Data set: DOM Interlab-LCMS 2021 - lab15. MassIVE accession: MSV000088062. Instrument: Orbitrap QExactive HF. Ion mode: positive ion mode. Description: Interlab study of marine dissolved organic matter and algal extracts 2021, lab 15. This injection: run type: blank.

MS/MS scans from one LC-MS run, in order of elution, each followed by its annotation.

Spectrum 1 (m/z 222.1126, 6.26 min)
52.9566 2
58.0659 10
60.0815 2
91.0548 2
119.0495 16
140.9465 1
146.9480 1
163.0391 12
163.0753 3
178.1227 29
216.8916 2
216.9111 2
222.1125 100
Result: The ion is C12H16NO3+. (p = 1.00).
Possible structures for C12H16NO3 [M]+ (probability): C[N+](C)(C)CC(=O)c1ccc(C(=O)O)cc1 (in silico): 9%; C[N+](C)(C)C(C(=O)O)C(=O)c1ccccc1 (in silico): 7%; something else: 84%
Peaks: 58.0659 = C3H8N+; 60.0815 = C3H10N+; 91.0548 = C7H7+; 119.0495 = C8H7O+; 163.0391 = C9H7O3+ loss of C3H9N; 163.0753 = C10H11O2+ loss of C2H5NO; 178.1227 = C11H16NO+ loss of CO2; 222.1125 = C12H16NO3+ precursor

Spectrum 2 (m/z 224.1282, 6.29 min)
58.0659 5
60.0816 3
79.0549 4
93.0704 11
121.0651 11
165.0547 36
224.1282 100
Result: The ion is C12H18NO3+. (p = 1.00).
Peaks: 58.0659 = C3H8N+; 60.0816 = C3H10N+; 79.0549 = C6H7+; 93.0704 = C7H9+; 121.0651 = C8H9O+; 165.0547 = C9H9O3+ loss of C3H9N; 224.1282 = C12H18NO3+ precursor

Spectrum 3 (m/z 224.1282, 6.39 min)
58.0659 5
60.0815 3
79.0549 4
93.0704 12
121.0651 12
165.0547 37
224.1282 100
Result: The ion is C12H18NO3+. (p = 1.00).
Peaks: 58.0659 = C3H8N+; 60.0815 = C3H10N+; 79.0549 = C6H7+; 93.0704 = C7H9+; 121.0651 = C8H9O+; 165.0547 = C9H9O3+ loss of C3H9N; 224.1282 = C12H18NO3+ precursor

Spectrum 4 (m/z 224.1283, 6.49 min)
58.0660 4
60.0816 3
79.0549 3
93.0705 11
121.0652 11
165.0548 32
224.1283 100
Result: The ion is C12H18NO3+. (p = 1.00).
Possible structures for C12H18NO3 [M]+ (probability): tyrosine betaine, C[N+](C)(C)C(Cc1ccc(O)cc1)C(=O)O: 10%; C[N+](C)(C)CC(OC(=O)O)c1ccccc1 (in silico): 5%; something else: 85%
Peaks: 58.0660 = C3H8N+; 60.0816 = C3H10N+; 79.0549 = C6H7+; 93.0705 = C7H9+; 121.0652 = C8H9O+; 165.0548 = C9H9O3+ loss of C3H9N; 224.1283 = C12H18NO3+ precursor

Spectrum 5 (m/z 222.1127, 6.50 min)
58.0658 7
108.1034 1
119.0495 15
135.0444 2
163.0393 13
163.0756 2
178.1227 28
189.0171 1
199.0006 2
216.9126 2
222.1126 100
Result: The ion is C12H16NO3+. (p = 1.00).
Possible structures for C12H16NO3 [M]+ (probability): C[N+](C)(C)CC(=O)c1ccc(C(=O)O)cc1 (in silico): 9%; C[N+](C)(C)C(C(=O)O)C(=O)c1ccccc1 (in silico): 7%; something else: 84%
Peaks: 58.0658 = C3H8N+; 119.0495 = C8H7O+; 135.0444 = C8H7O2+ loss of C4H9NO; 163.0393 = C9H7O3+ loss of C3H9N; 163.0756 = C10H11O2+ loss of C2H5NO; 178.1227 = C11H16NO+ loss of CO2; 222.1126 = C12H16NO3+ precursor

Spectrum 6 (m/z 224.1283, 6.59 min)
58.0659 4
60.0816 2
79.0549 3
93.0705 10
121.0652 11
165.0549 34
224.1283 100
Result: The ion is C12H18NO3+. (p = 1.00).
Peaks: 58.0659 = C3H8N+; 60.0816 = C3H10N+; 79.0549 = C6H7+; 93.0705 = C7H9+; 121.0652 = C8H9O+; 165.0549 = C9H9O3+ loss of C3H9N; 224.1283 = C12H18NO3+ precursor

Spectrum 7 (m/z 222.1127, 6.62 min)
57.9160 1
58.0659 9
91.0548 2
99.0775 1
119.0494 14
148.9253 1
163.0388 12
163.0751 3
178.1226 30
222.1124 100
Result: The ion is C12H16NO3+. (p = 1.00).
Possible structures for C12H16NO3 [M]+ (probability): C[N+](C)(C)CC(=O)c1ccc(C(=O)O)cc1 (in silico): 9%; C[N+](C)(C)C(C(=O)O)C(=O)c1ccccc1 (in silico): 7%; something else: 84%
Peaks: 58.0659 = C3H8N+; 91.0548 = C7H7+; 119.0494 = C8H7O+; 163.0388 = C9H7O3+ loss of C3H9N; 163.0751 = C10H11O2+ loss of C2H5NO; 178.1226 = C11H16NO+ loss of CO2; 222.1124 = C12H16NO3+ precursor

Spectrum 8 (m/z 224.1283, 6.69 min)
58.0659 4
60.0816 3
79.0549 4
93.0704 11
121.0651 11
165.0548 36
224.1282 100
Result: The ion is C12H18NO3+. (p = 1.00).
Peaks: 58.0659 = C3H8N+; 60.0816 = C3H10N+; 79.0549 = C6H7+; 93.0704 = C7H9+; 121.0651 = C8H9O+; 165.0548 = C9H9O3+ loss of C3H9N; 224.1282 = C12H18NO3+ precursor

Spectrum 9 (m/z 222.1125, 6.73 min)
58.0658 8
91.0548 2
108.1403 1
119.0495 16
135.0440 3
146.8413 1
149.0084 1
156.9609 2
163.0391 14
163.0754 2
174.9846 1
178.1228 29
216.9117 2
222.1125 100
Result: The ion is C12H16NO3+. (p = 1.00).
Possible structures for C12H16NO3 [M]+ (probability): C[N+](C)(C)CC(=O)c1ccc(C(=O)O)cc1 (in silico): 9%; C[N+](C)(C)C(C(=O)O)C(=O)c1ccccc1 (in silico): 7%; something else: 84%
Peaks: 58.0658 = C3H8N+; 91.0548 = C7H7+; 119.0495 = C8H7O+; 135.0440 = C8H7O2+ loss of C4H9NO; 163.0391 = C9H7O3+ loss of C3H9N; 163.0754 = C10H11O2+ loss of C2H5NO; 178.1228 = C11H16NO+ loss of CO2; 222.1125 = C12H16NO3+ precursor

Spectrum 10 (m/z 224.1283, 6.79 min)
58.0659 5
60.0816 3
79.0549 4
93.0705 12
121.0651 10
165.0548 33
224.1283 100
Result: The ion is C12H18NO3+. (p = 1.00).
Peaks: 58.0659 = C3H8N+; 60.0816 = C3H10N+; 79.0549 = C6H7+; 93.0705 = C7H9+; 121.0651 = C8H9O+; 165.0548 = C9H9O3+ loss of C3H9N; 224.1283 = C12H18NO3+ precursor

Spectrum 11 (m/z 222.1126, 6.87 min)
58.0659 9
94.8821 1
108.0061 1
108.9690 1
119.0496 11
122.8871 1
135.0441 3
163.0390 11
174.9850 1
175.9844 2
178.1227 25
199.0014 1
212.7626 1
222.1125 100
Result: The ion is C12H16NO3+. (p = 1.00).
Possible structures for C12H16NO3 [M]+ (probability): C[N+](C)(C)CC(=O)c1ccc(C(=O)O)cc1 (in silico): 9%; C[N+](C)(C)C(C(=O)O)C(=O)c1ccccc1 (in silico): 7%; something else: 84%
Peaks: 58.0659 = C3H8N+; 119.0496 = C8H7O+; 135.0441 = C8H7O2+ loss of C4H9NO; 163.0390 = C9H7O3+ loss of C3H9N; 178.1227 = C11H16NO+ loss of CO2; 222.1125 = C12H16NO3+ precursor

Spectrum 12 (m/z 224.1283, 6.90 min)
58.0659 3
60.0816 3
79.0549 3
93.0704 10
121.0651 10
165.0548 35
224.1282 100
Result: The ion is C12H18NO3+. (p = 1.00).
Peaks: 58.0659 = C3H8N+; 60.0816 = C3H10N+; 79.0549 = C6H7+; 93.0704 = C7H9+; 121.0651 = C8H9O+; 165.0548 = C9H9O3+ loss of C3H9N; 224.1282 = C12H18NO3+ precursor

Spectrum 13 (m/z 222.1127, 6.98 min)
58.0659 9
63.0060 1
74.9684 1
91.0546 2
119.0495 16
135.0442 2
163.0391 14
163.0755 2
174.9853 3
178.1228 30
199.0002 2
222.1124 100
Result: The ion is C12H16NO3+. (p = 1.00).
Possible structures for C12H16NO3 [M]+ (probability): C[N+](C)(C)CC(=O)c1ccc(C(=O)O)cc1 (in silico): 9%; C[N+](C)(C)C(C(=O)O)C(=O)c1ccccc1 (in silico): 7%; something else: 84%
Peaks: 58.0659 = C3H8N+; 91.0546 = C7H7+; 119.0495 = C8H7O+; 135.0442 = C8H7O2+ loss of C4H9NO; 163.0391 = C9H7O3+ loss of C3H9N; 163.0755 = C10H11O2+ loss of C2H5NO; 178.1228 = C11H16NO+ loss of CO2; 222.1124 = C12H16NO3+ precursor

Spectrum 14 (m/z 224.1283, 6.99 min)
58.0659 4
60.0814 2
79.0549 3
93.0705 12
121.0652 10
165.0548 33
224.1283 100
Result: The ion is C12H18NO3+. (p = 1.00).
Peaks: 58.0659 = C3H8N+; 60.0814 = C3H10N+; 79.0549 = C6H7+; 93.0705 = C7H9+; 121.0652 = C8H9O+; 165.0548 = C9H9O3+ loss of C3H9N; 224.1283 = C12H18NO3+ precursor

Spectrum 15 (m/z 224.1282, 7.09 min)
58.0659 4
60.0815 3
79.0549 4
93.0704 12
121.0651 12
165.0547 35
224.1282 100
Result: The ion is C12H18NO3+. (p = 1.00).
Peaks: 58.0659 = C3H8N+; 60.0815 = C3H10N+; 79.0549 = C6H7+; 93.0704 = C7H9+; 121.0651 = C8H9O+; 165.0547 = C9H9O3+ loss of C3H9N; 224.1282 = C12H18NO3+ precursor

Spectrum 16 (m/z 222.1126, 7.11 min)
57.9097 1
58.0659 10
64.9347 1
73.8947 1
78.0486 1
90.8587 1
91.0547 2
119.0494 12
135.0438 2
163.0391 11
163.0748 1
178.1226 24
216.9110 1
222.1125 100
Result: The ion is C12H16NO3+. (p = 1.00).
Possible structures for C12H16NO3 [M]+ (probability): C[N+](C)(C)CC(=O)c1ccc(C(=O)O)cc1 (in silico): 9%; C[N+](C)(C)C(C(=O)O)C(=O)c1ccccc1 (in silico): 7%; something else: 84%
Peaks: 58.0659 = C3H8N+; 91.0547 = C7H7+; 119.0494 = C8H7O+; 135.0438 = C8H7O2+ loss of C4H9NO; 163.0391 = C9H7O3+ loss of C3H9N; 178.1226 = C11H16NO+ loss of CO2; 222.1125 = C12H16NO3+ precursor

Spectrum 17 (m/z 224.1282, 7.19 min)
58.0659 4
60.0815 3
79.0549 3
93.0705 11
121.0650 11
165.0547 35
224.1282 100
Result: The ion is C12H18NO3+. (p = 1.00).
Peaks: 58.0659 = C3H8N+; 60.0815 = C3H10N+; 79.0549 = C6H7+; 93.0705 = C7H9+; 121.0650 = C8H9O+; 165.0547 = C9H9O3+ loss of C3H9N; 224.1282 = C12H18NO3+ precursor

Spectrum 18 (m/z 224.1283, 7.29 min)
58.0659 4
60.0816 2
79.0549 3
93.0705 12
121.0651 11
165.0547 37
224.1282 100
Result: The ion is C12H18NO3+. (p = 1.00).
Peaks: 58.0659 = C3H8N+; 60.0816 = C3H10N+; 79.0549 = C6H7+; 93.0705 = C7H9+; 121.0651 = C8H9O+; 165.0547 = C9H9O3+ loss of C3H9N; 224.1282 = C12H18NO3+ precursor

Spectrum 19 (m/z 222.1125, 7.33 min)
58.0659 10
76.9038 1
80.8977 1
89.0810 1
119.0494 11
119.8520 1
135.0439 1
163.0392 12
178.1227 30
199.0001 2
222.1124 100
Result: The ion is C12H16NO3+. (p = 1.00).
Possible structures for C12H16NO3 [M]+ (probability): C[N+](C)(C)CC(=O)c1ccc(C(=O)O)cc1 (in silico): 9%; C[N+](C)(C)C(C(=O)O)C(=O)c1ccccc1 (in silico): 7%; something else: 84%
Peaks: 58.0659 = C3H8N+; 119.0494 = C8H7O+; 135.0439 = C8H7O2+ loss of C4H9NO; 163.0392 = C9H7O3+ loss of C3H9N; 178.1227 = C11H16NO+ loss of CO2; 222.1124 = C12H16NO3+ precursor

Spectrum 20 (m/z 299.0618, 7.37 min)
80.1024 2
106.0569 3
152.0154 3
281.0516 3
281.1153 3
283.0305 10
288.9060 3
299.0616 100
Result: No confident match or formula.

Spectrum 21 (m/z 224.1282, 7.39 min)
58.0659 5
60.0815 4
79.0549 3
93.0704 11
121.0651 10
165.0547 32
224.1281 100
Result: The ion is C12H18NO3+. (p = 1.00).
Peaks: 58.0659 = C3H8N+; 60.0815 = C3H10N+; 79.0549 = C6H7+; 93.0704 = C7H9+; 121.0651 = C8H9O+; 165.0547 = C9H9O3+ loss of C3H9N; 224.1281 = C12H18NO3+ precursor

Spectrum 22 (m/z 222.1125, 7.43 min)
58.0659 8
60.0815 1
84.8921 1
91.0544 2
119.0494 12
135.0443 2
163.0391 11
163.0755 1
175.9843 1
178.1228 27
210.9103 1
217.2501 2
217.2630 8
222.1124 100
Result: The ion is C12H16NO3+. (p = 1.00).
Possible structures for C12H16NO3 [M]+ (probability): C[N+](C)(C)CC(=O)c1ccc(C(=O)O)cc1 (in silico): 9%; C[N+](C)(C)C(C(=O)O)C(=O)c1ccccc1 (in silico): 7%; something else: 84%
Peaks: 58.0659 = C3H8N+; 60.0815 = C3H10N+; 91.0544 = C7H7+; 119.0494 = C8H7O+; 135.0443 = C8H7O2+ loss of C4H9NO; 163.0391 = C9H7O3+ loss of C3H9N; 163.0755 = C10H11O2+ loss of C2H5NO; 178.1228 = C11H16NO+ loss of CO2; 222.1124 = C12H16NO3+ precursor

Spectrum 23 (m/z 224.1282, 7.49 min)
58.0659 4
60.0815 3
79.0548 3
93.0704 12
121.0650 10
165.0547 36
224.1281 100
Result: The ion is C12H18NO3+. (p = 1.00).
Possible structures for C12H18NO3 [M]+ (probability): tyrosine betaine, C[N+](C)(C)C(Cc1ccc(O)cc1)C(=O)O: 10%; C[N+](C)(C)CC(OC(=O)O)c1ccccc1 (in silico): 5%; something else: 85%
Peaks: 58.0659 = C3H8N+; 60.0815 = C3H10N+; 79.0548 = C6H7+; 93.0704 = C7H9+; 121.0650 = C8H9O+; 165.0547 = C9H9O3+ loss of C3H9N; 224.1281 = C12H18NO3+ precursor

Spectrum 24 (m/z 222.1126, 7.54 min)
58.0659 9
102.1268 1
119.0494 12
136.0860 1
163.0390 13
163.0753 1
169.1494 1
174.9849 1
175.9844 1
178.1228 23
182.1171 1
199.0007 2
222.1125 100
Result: The ion is C12H16NO3+. (p = 1.00).
Possible structures for C12H16NO3 [M]+ (probability): C[N+](C)(C)CC(=O)c1ccc(C(=O)O)cc1 (in silico): 9%; C[N+](C)(C)C(C(=O)O)C(=O)c1ccccc1 (in silico): 7%; something else: 84%
Peaks: 58.0659 = C3H8N+; 119.0494 = C8H7O+; 163.0390 = C9H7O3+ loss of C3H9N; 163.0753 = C10H11O2+ loss of C2H5NO; 178.1228 = C11H16NO+ loss of CO2; 222.1125 = C12H16NO3+ precursor

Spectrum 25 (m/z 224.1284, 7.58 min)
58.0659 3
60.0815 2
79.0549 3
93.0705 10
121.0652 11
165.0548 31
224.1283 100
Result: The ion is C12H18NO3+. (p = 1.00).
Peaks: 58.0659 = C3H8N+; 60.0815 = C3H10N+; 79.0549 = C6H7+; 93.0705 = C7H9+; 121.0652 = C8H9O+; 165.0548 = C9H9O3+ loss of C3H9N; 224.1283 = C12H18NO3+ precursor

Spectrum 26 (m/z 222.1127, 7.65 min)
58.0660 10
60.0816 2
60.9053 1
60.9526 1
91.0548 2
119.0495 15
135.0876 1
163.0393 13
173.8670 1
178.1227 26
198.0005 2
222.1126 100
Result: The ion is C12H16NO3+. (p = 1.00).
Possible structures for C12H16NO3 [M]+ (probability): C[N+](C)(C)CC(=O)c1ccc(C(=O)O)cc1 (in silico): 9%; C[N+](C)(C)C(C(=O)O)C(=O)c1ccccc1 (in silico): 7%; something else: 84%
Peaks: 58.0660 = C3H8N+; 60.0816 = C3H10N+; 91.0548 = C7H7+; 119.0495 = C8H7O+; 163.0393 = C9H7O3+ loss of C3H9N; 178.1227 = C11H16NO+ loss of CO2; 222.1126 = C12H16NO3+ precursor

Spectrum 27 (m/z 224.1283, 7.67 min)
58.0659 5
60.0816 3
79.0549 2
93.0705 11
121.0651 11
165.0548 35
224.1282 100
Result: The ion is C12H18NO3+. (p = 1.00).
Peaks: 58.0659 = C3H8N+; 60.0816 = C3H10N+; 79.0549 = C6H7+; 93.0705 = C7H9+; 121.0651 = C8H9O+; 165.0548 = C9H9O3+ loss of C3H9N; 224.1282 = C12H18NO3+ precursor

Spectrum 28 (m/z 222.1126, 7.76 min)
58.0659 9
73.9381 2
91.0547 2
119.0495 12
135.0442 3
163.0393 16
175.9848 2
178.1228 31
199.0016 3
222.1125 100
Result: The ion is C12H16NO3+. (p = 1.00).
Possible structures for C12H16NO3 [M]+ (probability): C[N+](C)(C)CC(=O)c1ccc(C(=O)O)cc1 (in silico): 9%; C[N+](C)(C)C(C(=O)O)C(=O)c1ccccc1 (in silico): 7%; something else: 84%
Peaks: 58.0659 = C3H8N+; 91.0547 = C7H7+; 119.0495 = C8H7O+; 135.0442 = C8H7O2+ loss of C4H9NO; 163.0393 = C9H7O3+ loss of C3H9N; 178.1228 = C11H16NO+ loss of CO2; 222.1125 = C12H16NO3+ precursor

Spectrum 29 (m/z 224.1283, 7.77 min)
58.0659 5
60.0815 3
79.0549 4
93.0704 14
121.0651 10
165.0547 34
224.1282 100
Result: The ion is C12H18NO3+. (p = 1.00).
Possible structures for C12H18NO3 [M]+ (probability): tyrosine betaine, C[N+](C)(C)C(Cc1ccc(O)cc1)C(=O)O: 10%; C[N+](C)(C)CC(OC(=O)O)c1ccccc1 (in silico): 5%; something else: 85%
Peaks: 58.0659 = C3H8N+; 60.0815 = C3H10N+; 79.0549 = C6H7+; 93.0704 = C7H9+; 121.0651 = C8H9O+; 165.0547 = C9H9O3+ loss of C3H9N; 224.1282 = C12H18NO3+ precursor

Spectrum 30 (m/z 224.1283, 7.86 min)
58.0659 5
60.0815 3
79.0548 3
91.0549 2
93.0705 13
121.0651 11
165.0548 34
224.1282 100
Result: The ion is C12H18NO3+. (p = 1.00).
Peaks: 58.0659 = C3H8N+; 60.0815 = C3H10N+; 79.0548 = C6H7+; 91.0549 = C7H7+; 93.0705 = C7H9+; 121.0651 = C8H9O+; 165.0548 = C9H9O3+ loss of C3H9N; 224.1282 = C12H18NO3+ precursor

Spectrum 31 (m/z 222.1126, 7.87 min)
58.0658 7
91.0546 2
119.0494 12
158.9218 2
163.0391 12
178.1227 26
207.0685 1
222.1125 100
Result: The ion is C12H16NO3+. (p = 1.00).
Possible structures for C12H16NO3 [M]+ (probability): C[N+](C)(C)CC(=O)c1ccc(C(=O)O)cc1 (in silico): 9%; C[N+](C)(C)C(C(=O)O)C(=O)c1ccccc1 (in silico): 7%; something else: 84%
Peaks: 58.0658 = C3H8N+; 91.0546 = C7H7+; 119.0494 = C8H7O+; 163.0391 = C9H7O3+ loss of C3H9N; 178.1227 = C11H16NO+ loss of CO2; 222.1125 = C12H16NO3+ precursor

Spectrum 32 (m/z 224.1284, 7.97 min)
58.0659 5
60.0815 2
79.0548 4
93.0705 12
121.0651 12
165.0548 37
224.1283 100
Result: The ion is C12H18NO3+. (p = 1.00).
Possible structures for C12H18NO3 [M]+ (probability): tyrosine betaine, C[N+](C)(C)C(Cc1ccc(O)cc1)C(=O)O: 10%; C[N+](C)(C)CC(OC(=O)O)c1ccccc1 (in silico): 5%; something else: 85%
Peaks: 58.0659 = C3H8N+; 60.0815 = C3H10N+; 79.0548 = C6H7+; 93.0705 = C7H9+; 121.0651 = C8H9O+; 165.0548 = C9H9O3+ loss of C3H9N; 224.1283 = C12H18NO3+ precursor

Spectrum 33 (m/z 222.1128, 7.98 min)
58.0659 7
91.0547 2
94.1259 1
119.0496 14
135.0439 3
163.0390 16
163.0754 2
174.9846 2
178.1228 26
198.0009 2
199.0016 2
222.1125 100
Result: The ion is C12H16NO3+. (p = 1.00).
Possible structures for C12H16NO3 [M]+ (probability): C[N+](C)(C)CC(=O)c1ccc(C(=O)O)cc1 (in silico): 9%; C[N+](C)(C)C(C(=O)O)C(=O)c1ccccc1 (in silico): 7%; something else: 84%
Peaks: 58.0659 = C3H8N+; 91.0547 = C7H7+; 119.0496 = C8H7O+; 135.0439 = C8H7O2+ loss of C4H9NO; 163.0390 = C9H7O3+ loss of C3H9N; 163.0754 = C10H11O2+ loss of C2H5NO; 178.1228 = C11H16NO+ loss of CO2; 222.1125 = C12H16NO3+ precursor
